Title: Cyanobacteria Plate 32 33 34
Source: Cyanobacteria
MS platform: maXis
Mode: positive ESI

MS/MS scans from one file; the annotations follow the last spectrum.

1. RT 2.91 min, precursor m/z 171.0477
MZ = 171.047, abundance = 100, label = C8H11O2S+ precursor
MZ = 91.054, abundance = 15, label = C7H7+ (CH4O2S lost)
MZ = 111.043, abundance = 11, label = C6H7O2+ (C2H4S lost)
MZ = 153.090, abundance = 11
MZ = 107.048, abundance = 11, label = C7H7O+ (CH4OS lost)
MZ = 107.085, abundance = 5, label = C8H11+ (O2S lost)
MZ = 109.101, abundance = 5
MZ = 109.062, abundance = 5
MZ = 105.067, abundance = 5
MZ = 108.058, abundance = 4
2. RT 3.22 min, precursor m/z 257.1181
MZ = 225.091, abundance = 100, label = C15H13O2+ (CH4O lost)
MZ = 197.096, abundance = 79, label = C14H13O+ (C2H4O2 lost)
MZ = 121.030, abundance = 51
MZ = 182.071, abundance = 41
MZ = 179.085, abundance = 41, label = C14H11+ (C2H6O3 lost)
MZ = 153.068, abundance = 40
MZ = 181.065, abundance = 36, label = C13H9O+ (C3H8O2 lost)
MZ = 178.079, abundance = 30, label = C14H10+•
MZ = 165.070, abundance = 24, label = C13H9+ (C3H8O3 lost)
MZ = 238.085, abundance = 20
MZ = 157.064, abundance = 19, label = C11H9O+
MZ = 154.078, abundance = 16, label = C12H10+•
MZ = 152.062, abundance = 13, label = C12H8+•
MZ = 220.081, abundance = 12
3. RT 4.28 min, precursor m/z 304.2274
MZ = 304.227, abundance = 100, label = C19H30NO2+ precursor
MZ = 121.065, abundance = 82, label = C8H9O+
MZ = 138.092, abundance = 25, label = C8H12NO+
MZ = 164.070, abundance = 8, label = C9H10NO2+
MZ = 93.068, abundance = 8
MZ = 207.101, abundance = 8
MZ = 103.055, abundance = 8, label = C8H7+
MZ = 122.068, abundance = 6
MZ = 251.203, abundance = 6
MZ = 247.128, abundance = 5
MZ = 149.136, abundance = 5
MZ = 123.117, abundance = 5, label = C9H15+
MZ = 107.084, abundance = 5
MZ = 184.169, abundance = 4, label = C11H22NO+
4. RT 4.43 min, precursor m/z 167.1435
MZ = 149.133, abundance = 100, label = C11H17+ (H2O lost)
MZ = 167.144, abundance = 79, label = C11H19O+ precursor
MZ = 107.086, abundance = 26, label = C8H11+ (C3H8O lost)
MZ = 150.136, abundance = 22
MZ = 97.064, abundance = 17
MZ = 111.079, abundance = 16
MZ = 109.101, abundance = 15, label = C8H13+ (C3H6O lost)
MZ = 121.101, abundance = 14, label = C9H13+ (C2H6O lost)
MZ = 124.086, abundance = 10
MZ = 122.102, abundance = 10
MZ = 93.072, abundance = 10
MZ = 95.093, abundance = 8
MZ = 125.098, abundance = 6
MZ = 119.083, abundance = 5
5. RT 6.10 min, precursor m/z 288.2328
MZ = 288.233, abundance = 100, label = C19H30NO+ precursor
MZ = 105.070, abundance = 41, label = C8H9+
MZ = 122.096, abundance = 21, label = C8H12N+
MZ = 148.075, abundance = 16, label = C9H10NO+
MZ = 103.053, abundance = 7
MZ = 149.134, abundance = 6

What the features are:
1 (171.0477): Likely formula C8H10O2S ([M+H]+, ion C8H11O2S+).
Possible structures for C8H10O2S [M+H]+ (probability): methyl p-tolyl sulfone, Cc1ccc(S(C)(=O)=O)cc1 (34%); 1-methyl-2-methylsulfonylbenzene, Cc1ccccc1S(C)(=O)=O (7%); something else (59%)
2 (257.1181): Ion formula C16H17O3+; adduct and structure open.
3 (304.2274): Ion formula C19H30NO2+; adduct and structure open. Class: Phenols.
4 (167.1435): Ion formula C11H19O+; adduct and structure open.
5 (288.2328): Likely formula C19H29NO ([M+H]+, ion C19H30NO+). (p = 0.90)
